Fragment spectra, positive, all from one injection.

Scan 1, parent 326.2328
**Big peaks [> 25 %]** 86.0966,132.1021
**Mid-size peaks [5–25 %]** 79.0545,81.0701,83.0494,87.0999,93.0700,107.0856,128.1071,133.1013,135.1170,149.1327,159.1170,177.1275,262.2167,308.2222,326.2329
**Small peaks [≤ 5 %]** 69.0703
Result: Likely formula C18H31NO4 ([M+H]+, ion C18H32NO4+). Class: Carboxylic acids and derivatives. RT = 3.8 min.
Peak assignments: 69.0703: C5H9+; 79.0545: C6H7+; 81.0701: C6H9+; 83.0494: C5H7O+; 86.0966: C5H12N+; 93.0700: C7H9+; 107.0856: C8H11+; 128.1071: C7H14NO+ loss of C11H18O3; 132.1021: C6H14NO2+ loss of C12H18O2; 133.1013: C10H13+ loss of C8H19NO4; 135.1170: C10H15+ loss of C8H17NO4; 149.1327: C11H17+ loss of C7H15NO4; 159.1170: C12H15+ loss of C6H17NO4; 177.1275: C12H17O+ loss of C6H15NO3; 262.2167: C17H28NO+ loss of CH2O2 + H2O; 308.2222: C18H30NO3+ loss of H2O; 326.2329: C18H32NO4+ (precursor)
Chance of each structure for C18H31NO4 [M+H]+: N-<9,10-dihydrojasmonoyl>-(S)-isoleucine, CCCCCC1C(=O)CCC1CC(=O)NC(C(=O)O)C(C)CC (0.21); none of these (0.79)

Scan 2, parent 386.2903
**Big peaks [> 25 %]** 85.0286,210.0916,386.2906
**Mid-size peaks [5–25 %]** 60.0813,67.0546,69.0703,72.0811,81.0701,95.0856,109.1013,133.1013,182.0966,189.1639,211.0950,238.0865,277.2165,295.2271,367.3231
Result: [M+H]+ of CAR 14:1;O, C21H39NO5 (rule-based lipid annotation). RT = 3.8 min.
Peak assignments: 60.0813: C3H10N+; 67.0546: C5H7+; 69.0703: C5H9+; 72.0811: C4H10N+; 81.0701: C6H9+; 85.0286: C4H5O2+; 95.0856: C7H11+; 109.1013: C8H13+; 133.1013: C10H13+; 182.0966: C13H12N+; 189.1639: C14H21+ loss of C7H19NO5; 277.2165: C18H29O2+ loss of C3H11NO3; 295.2271: C18H31O3+ loss of C3H9NO2; 386.2906: C21H40NO5+ (precursor)

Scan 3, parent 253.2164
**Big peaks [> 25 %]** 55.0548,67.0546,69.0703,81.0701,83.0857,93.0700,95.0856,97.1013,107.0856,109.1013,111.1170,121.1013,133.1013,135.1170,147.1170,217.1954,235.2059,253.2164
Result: Ion formula C16H29O2+; adduct and structure open. Class: Fatty Acyls. RT = 3.8 min.
Peak assignments: 55.0548: C4H7+ loss of C12H22O2; 67.0546: C5H7+ loss of C11H22O2; 69.0703: C5H9+ loss of C11H20O2; 81.0701: C6H9+ loss of C10H20O2; 83.0857: C6H11+ loss of C10H18O2; 93.0700: C7H9+ loss of C9H20O2; 95.0856: C7H11+ loss of C9H18O2; 97.1013: C7H13+ loss of C9H16O2; 107.0856: C8H11+ loss of C8H18O2; 109.1013: C8H13+ loss of C8H16O2; 111.1170: C8H15+ loss of C8H14O2; 133.1013: C10H13+ loss of C6H16O2; 135.1170: C10H15+ loss of C6H14O2; 217.1954: C16H25+ loss of 2 H2O; 235.2059: C16H27O+ loss of H2O; 253.2164: C16H29O2+ (precursor)

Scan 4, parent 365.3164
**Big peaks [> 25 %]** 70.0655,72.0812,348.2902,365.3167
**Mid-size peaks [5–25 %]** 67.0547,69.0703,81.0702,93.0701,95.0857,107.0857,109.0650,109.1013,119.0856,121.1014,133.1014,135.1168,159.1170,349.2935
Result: Ion formula C22H41N2O2+; adduct and structure open. RT = 3.8 min.
Peak assignments: 67.0547: C5H7+; 69.0703: C5H9+; 70.0655: C4H8N+; 72.0812: C4H10N+; 81.0702: C6H9+; 93.0701: C7H9+; 95.0857: C7H11+; 107.0857: C8H11+; 109.0650: C7H9O+; 109.1013: C8H13+; 119.0856: C9H11+; 133.1014: C10H13+; 135.1168: C10H15+; 159.1170: C12H15+; 348.2902: C22H38NO2+ loss of NH3; 365.3167: C22H41N2O2+ (precursor)

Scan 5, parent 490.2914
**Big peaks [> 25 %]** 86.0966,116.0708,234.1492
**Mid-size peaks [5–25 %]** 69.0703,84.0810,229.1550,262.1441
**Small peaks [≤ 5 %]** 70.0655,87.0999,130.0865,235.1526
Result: Likely formula C26H39N3O6 ([M+H]+, ion C26H40N3O6+). Class: Carboxylic acids and derivatives. RT = 3.8 min.
Peak assignments: 69.0703: C5H9+; 70.0655: C4H8N+; 84.0810: C5H10N+; 86.0966: C5H12N+; 116.0708: C5H10NO2+; 130.0865: C6H12NO2+; 229.1550: C11H21N2O3+; 234.1492: C14H20NO2+; 262.1441: C15H20NO3+

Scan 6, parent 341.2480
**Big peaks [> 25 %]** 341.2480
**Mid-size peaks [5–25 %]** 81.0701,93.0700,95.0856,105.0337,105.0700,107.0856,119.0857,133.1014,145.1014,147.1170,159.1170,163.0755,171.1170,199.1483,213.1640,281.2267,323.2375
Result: Ion formula C23H33O2+; adduct and structure open. Class: Steroids and steroid derivatives. RT = 3.8 min.
Peak assignments: 81.0701: C6H9+; 93.0700: C7H9+; 95.0856: C7H11+; 105.0337: C7H5O+; 105.0700: C8H9+; 107.0856: C8H11+; 119.0857: C9H11+; 133.1014: C10H13+; 145.1014: C11H13+ loss of C12H20O2; 147.1170: C11H15+ loss of C12H18O2; 159.1170: C12H15+ loss of C11H18O2; 163.0755: C10H11O2+ loss of C13H22; 171.1170: C13H15+ loss of C10H18O2; 199.1483: C15H19+ loss of C8H14O2; 213.1640: C16H21+ loss of C7H12O2; 281.2267: C21H29+ loss of C2H4O2; 323.2375: C23H31O+ loss of H2O; 341.2480: C23H33O2+ (precursor)
Chance of each structure for C23H36O4 [M+H-2H2O]+: Nor-3k, 7a-COOH, CC(CC(=O)O)C1CCC2C3C(O)CC4CC(=O)CCC4(C)C3CCC12C (0.29); CC(CC(=O)O)C1CCC2C3C=CC4CC(O)CCC4(C)C3CC(O)C12C (0.05); none of these (0.66)

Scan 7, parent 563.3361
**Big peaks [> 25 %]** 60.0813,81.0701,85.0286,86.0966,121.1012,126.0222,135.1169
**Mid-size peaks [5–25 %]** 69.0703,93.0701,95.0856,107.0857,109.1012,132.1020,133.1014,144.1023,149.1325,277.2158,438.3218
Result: Likely formula C27H50N2O8S ([M+H]+, ion C27H51N2O8S+). RT = 3.8 min.
Peak assignments: 60.0813: C3H10N+; 69.0703: C5H9+; 81.0701: C6H9+; 85.0286: C4H5O2+; 86.0966: C5H12N+; 93.0701: C7H9+; 95.0856: C7H11+; 107.0857: C8H11+; 109.1012: C8H13+; 126.0222: C2H8NO3S+; 132.1020: C6H14NO2+; 133.1014: C10H13+; 135.1169: C10H15+; 144.1023: C7H14NO2+; 149.1325: C11H17+; 277.2158: C18H29O2+; 438.3218: C25H44NO5+ loss of C2H7NO3S
Chance of each structure for C27H50N2O8S [M+H]+: C[N+](C)(C)CC(CC(=O)[O-])OC(=O)CCCCCCCC=CCCCCCCCC(=O)NCCS(=O)(=O)O (in silico) (0.19); none of these (0.81)

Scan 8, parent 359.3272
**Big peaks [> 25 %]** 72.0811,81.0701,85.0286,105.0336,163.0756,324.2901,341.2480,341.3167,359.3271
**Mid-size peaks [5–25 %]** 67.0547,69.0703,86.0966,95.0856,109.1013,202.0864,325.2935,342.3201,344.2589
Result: Likely formula C20H42N2O3 ([M+H]+, ion C20H43N2O3+). RT = 3.9 min.
Peak assignments: 67.0547: C5H7+; 69.0703: C5H9+; 72.0811: C4H10N+; 81.0701: C6H9+; 85.0286: C4H5O2+; 86.0966: C5H12N+; 95.0856: C7H11+; 105.0336: C7H5O+; 109.1013: C8H13+; 324.2901: C20H38NO2+ loss of H2O + NH3; 341.3167: C20H41N2O2+ loss of H2O; 359.3271: C20H43N2O3+ (precursor)
Chance of each structure for C20H42N2O3 [M+H]+: NCCCCNC(=O)CCCCCCCCC(O)CCCCCCO (in silico) (0.06); NCCCCNC(=O)CCCCCCCC(O)CCCCCCCO (in silico) (0.05); none of these (0.89)

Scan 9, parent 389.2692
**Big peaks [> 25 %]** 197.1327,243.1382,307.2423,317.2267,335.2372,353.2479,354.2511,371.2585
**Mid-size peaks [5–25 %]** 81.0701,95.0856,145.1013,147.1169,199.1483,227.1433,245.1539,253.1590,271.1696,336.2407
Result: Ion formula C24H37O4+; adduct and structure open. Class: Steroids and steroid derivatives. RT = 3.9 min.
Peak assignments: 81.0701: C6H9+; 95.0856: C7H11+; 145.1013: C11H13+; 147.1169: C11H15+; 197.1327: C15H17+ loss of C9H20O4; 199.1483: C15H19+ loss of C9H18O4; 227.1433: C16H19O+ loss of C8H18O3; 243.1382: C16H19O2+ loss of C8H18O2; 245.1539: C16H21O2+ loss of C8H16O2; 271.1696: C18H23O2+ loss of C6H14O2; 307.2423: C23H31+ loss of CH6O4; 317.2267: C24H29+ loss of H8O4; 335.2372: C24H31O+ loss of 3 H2O; 353.2479: C24H33O2+ loss of 2 H2O; 371.2585: C24H35O3+ loss of H2O

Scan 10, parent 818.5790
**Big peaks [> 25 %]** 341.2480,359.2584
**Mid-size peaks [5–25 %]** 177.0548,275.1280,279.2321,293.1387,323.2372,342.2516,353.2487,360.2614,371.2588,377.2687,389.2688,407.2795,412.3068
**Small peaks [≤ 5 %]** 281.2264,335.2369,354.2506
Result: No annotation. RT = 3.9 min

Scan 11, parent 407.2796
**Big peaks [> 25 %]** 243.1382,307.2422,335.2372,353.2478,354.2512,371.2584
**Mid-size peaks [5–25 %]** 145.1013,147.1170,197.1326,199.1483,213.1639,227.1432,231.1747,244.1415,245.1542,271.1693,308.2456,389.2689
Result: 3-alpha-7-beta-12-keto, C24H38O5, [M+H]+, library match (level 2). SMILES CC(CCC(=O)O)C1CCC2C3C(O)CC4CC(O)CCC4(C)C3CC(=O)C12C. Compound class: Lipids and lipid-like molecules > Steroids and steroid derivatives. RT = 3.9 min.
Peak assignments: 145.1013: C11H13+; 147.1170: C11H15+; 197.1326: C15H17+; 199.1483: C15H19+; 213.1639: C16H21+ loss of C8H18O5; 231.1747: C16H23O+ loss of C8H16O4; 245.1542: C16H21O2+ loss of C8H18O3; 307.2422: C23H31+ loss of CH8O5; 335.2372: C24H31O+ loss of H8O4; 353.2478: C24H33O2+ loss of 3 H2O; 371.2584: C24H35O3+ loss of 2 H2O; 389.2689: C24H37O4+ loss of H2O

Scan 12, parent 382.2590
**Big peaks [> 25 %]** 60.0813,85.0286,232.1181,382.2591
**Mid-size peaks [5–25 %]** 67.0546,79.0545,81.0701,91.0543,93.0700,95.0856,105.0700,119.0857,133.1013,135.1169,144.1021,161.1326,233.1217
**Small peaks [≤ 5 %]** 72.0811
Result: Fragments are those of a acylcarnitine. Mass fits CAR 14:3;O, C21H35NO5, as [M+H]+. RT = 3.9 min.
Peak assignments: 60.0813: C3H10N+; 67.0546: C5H7+; 72.0811: C4H10N+; 79.0545: C6H7+; 81.0701: C6H9+; 85.0286: C4H5O2+; 91.0543: C7H7+; 93.0700: C7H9+; 95.0856: C7H11+; 105.0700: C8H9+; 119.0857: C9H11+; 133.1013: C10H13+; 135.1169: C10H15+; 144.1021: C7H14NO2+; 161.1326: C12H17+; 232.1181: C10H18NO5+ loss of C11H18; 382.2591: C21H36NO5+ (precursor)

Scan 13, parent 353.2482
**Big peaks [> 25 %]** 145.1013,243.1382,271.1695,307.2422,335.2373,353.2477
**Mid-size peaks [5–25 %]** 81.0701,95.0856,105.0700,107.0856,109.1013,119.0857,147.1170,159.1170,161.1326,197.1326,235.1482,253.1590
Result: Ion formula C24H33O2+; adduct and structure open. Class: Steroids and steroid derivatives. May be an in-source fragment. Co-elutes with scan 9, which gives this ion as a fragment: possibly formed in the source. RT = 3.9 min.
Peak assignments: 81.0701: C6H9+; 95.0856: C7H11+; 105.0700: C8H9+; 107.0856: C8H11+; 109.1013: C8H13+; 119.0857: C9H11+; 145.1013: C11H13+; 147.1170: C11H15+; 159.1170: C12H15+ loss of C12H18O2; 161.1326: C12H17+ loss of C12H16O2; 197.1326: C15H17+ loss of C9H16O2; 235.1482: C18H19+ loss of C6H14O2; 243.1382: C16H19O2+ loss of C8H14; 253.1590: C18H21O+ loss of C6H12O; 271.1695: C18H23O2+ loss of C6H10; 307.2422: C23H31+ loss of CH2O2; 335.2373: C24H31O+ loss of H2O; 353.2477: C24H33O2+ (precursor)

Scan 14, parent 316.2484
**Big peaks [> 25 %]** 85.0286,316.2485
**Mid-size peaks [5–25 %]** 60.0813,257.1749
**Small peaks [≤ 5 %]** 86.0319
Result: Lipid CAR 10:0 (C17H33NO4, [M+H]+), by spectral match. Class: acylcarnitine. RT = 3.9 min.
Peak assignments: 60.0813: C3H10N+; 85.0286: C4H5O2+; 257.1749: C14H25O4+ loss of C3H9N; 316.2485: C17H34NO4+ (precursor)

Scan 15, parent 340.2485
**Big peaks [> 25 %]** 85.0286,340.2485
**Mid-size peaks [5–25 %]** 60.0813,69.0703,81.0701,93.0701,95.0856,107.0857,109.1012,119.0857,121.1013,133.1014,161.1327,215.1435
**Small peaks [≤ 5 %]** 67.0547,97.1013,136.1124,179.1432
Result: Level 3: CAR 12:2 | C19H33NO4 | [M+H]+. RT = 3.9 min.
Peak assignments: 60.0813: C3H10N+; 67.0547: C5H7+; 69.0703: C5H9+; 81.0701: C6H9+; 85.0286: C4H5O2+; 93.0701: C7H9+; 95.0856: C7H11+; 97.1013: C7H13+; 107.0857: C8H11+; 109.1012: C8H13+; 119.0857: C9H11+; 133.1014: C10H13+; 136.1124: C9H14N+; 161.1327: C12H17+ loss of C7H17NO4; 179.1432: C12H19O+ loss of C7H15NO3; 340.2485: C19H34NO4+ (precursor)

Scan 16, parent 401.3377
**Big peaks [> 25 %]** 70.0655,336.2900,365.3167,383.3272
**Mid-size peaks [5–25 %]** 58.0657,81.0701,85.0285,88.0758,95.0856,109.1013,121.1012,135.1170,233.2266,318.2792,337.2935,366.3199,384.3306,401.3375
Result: Likely formula C22H44N2O4 ([M+H]+, ion C22H45N2O4+). RT = 3.9 min.
Peak assignments: 58.0657: C3H8N+; 70.0655: C4H8N+; 81.0701: C6H9+; 85.0285: C4H5O2+; 88.0758: C4H10NO+; 95.0856: C7H11+; 109.1013: C8H13+; 135.1170: C10H15+; 318.2792: C21H36NO+ loss of CH9NO3; 336.2900: C21H38NO2+ loss of CH7NO2; 365.3167: C22H41N2O2+ loss of 2 H2O; 383.3272: C22H43N2O3+ loss of H2O; 401.3375: C22H45N2O4+ (precursor)

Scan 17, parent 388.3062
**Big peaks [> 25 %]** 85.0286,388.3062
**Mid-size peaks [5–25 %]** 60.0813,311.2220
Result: [M+H]+ of CAR 14:0;O, C21H41NO5 (rule-based lipid annotation). The places of the oxygens and of any double bond are not determined. RT = 4.0 min.
Peak assignments: 60.0813: C3H10N+; 85.0286: C4H5O2+; 311.2220: C18H31O4+ loss of C3H11NO; 388.3062: C21H42NO5+ (precursor)

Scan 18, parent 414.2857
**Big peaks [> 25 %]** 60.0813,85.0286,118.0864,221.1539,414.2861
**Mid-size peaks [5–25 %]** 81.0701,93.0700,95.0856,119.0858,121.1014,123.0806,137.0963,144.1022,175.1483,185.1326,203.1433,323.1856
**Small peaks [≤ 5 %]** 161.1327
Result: Fragments are those of a acylcarnitine. Mass fits CAR 15:2;O2, C22H39NO6, as [M+H]+. RT = 4.0 min.
Peak assignments: 60.0813: C3H10N+; 81.0701: C6H9+; 85.0286: C4H5O2+; 93.0700: C7H9+; 95.0856: C7H11+; 118.0864: C5H12NO2+; 119.0858: C9H11+; 123.0806: C8H11O+; 137.0963: C9H13O+; 144.1022: C7H14NO2+; 161.1327: C12H17+; 175.1483: C13H19+; 185.1326: C14H17+; 203.1433: C14H19O+; 221.1539: C14H21O2+ loss of C8H19NO4; 414.2861: C22H40NO6+ (precursor)

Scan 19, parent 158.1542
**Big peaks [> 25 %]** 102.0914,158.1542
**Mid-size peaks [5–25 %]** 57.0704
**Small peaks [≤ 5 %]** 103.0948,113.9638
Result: Likely formula C9H19NO ([M+H]+, ion C9H20NO+). RT = 4.0 min.
Peak assignments: 57.0704: C4H9+ loss of C5H11NO; 102.0914: C5H12NO+ loss of C4H8; 158.1542: C9H20NO+ (precursor)

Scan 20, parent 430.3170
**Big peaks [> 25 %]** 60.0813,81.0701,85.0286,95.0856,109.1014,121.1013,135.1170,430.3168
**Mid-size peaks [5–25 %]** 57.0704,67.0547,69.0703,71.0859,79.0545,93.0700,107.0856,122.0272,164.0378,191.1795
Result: CAR 16:1;O2, C23H43NO6, [M+H]+; acylcarnitine by its class-specific fragments. RT = 4.0 min.
Peak assignments: 57.0704: C4H9+; 60.0813: C3H10N+; 67.0547: C5H7+; 69.0703: C5H9+; 71.0859: C5H11+; 79.0545: C6H7+; 81.0701: C6H9+; 85.0286: C4H5O2+; 93.0700: C7H9+; 95.0856: C7H11+; 107.0856: C8H11+; 109.1014: C8H13+; 135.1170: C10H15+; 191.1795: C14H23+; 430.3168: C23H44NO6+ (precursor)

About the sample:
Sample origin: Mus musculus
Instrument: Q Exactive
Study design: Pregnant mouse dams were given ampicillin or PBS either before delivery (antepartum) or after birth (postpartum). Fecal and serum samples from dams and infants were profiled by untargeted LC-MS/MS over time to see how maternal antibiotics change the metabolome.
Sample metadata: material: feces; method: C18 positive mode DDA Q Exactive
Study: Maternal Infant Mouse Antibiotics
Tags: antibiotics, milk
